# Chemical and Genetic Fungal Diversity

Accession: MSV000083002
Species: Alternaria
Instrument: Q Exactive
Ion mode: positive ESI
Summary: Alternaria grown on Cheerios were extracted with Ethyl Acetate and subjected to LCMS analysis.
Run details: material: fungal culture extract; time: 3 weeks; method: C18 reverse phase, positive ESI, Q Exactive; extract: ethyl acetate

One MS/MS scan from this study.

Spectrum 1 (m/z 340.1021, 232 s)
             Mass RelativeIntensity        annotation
         132.0416               137
         179.1061               144       C11H15O2+
         191.0547               999        C7H11O6+
         192.0584               129
         193.0967               145
         217.0852               286       C13H13O3+
         233.0804               124       C13H13O4+
         249.0386               205 C12H9O6+ (loss of C3H9NO2)
         261.0749               150 C14H13O5+ (loss of CH5NO3)
         279.0855               157 C14H15O6+ (loss of CH3NO2)
Composition C15H18NO8+; not identified further.
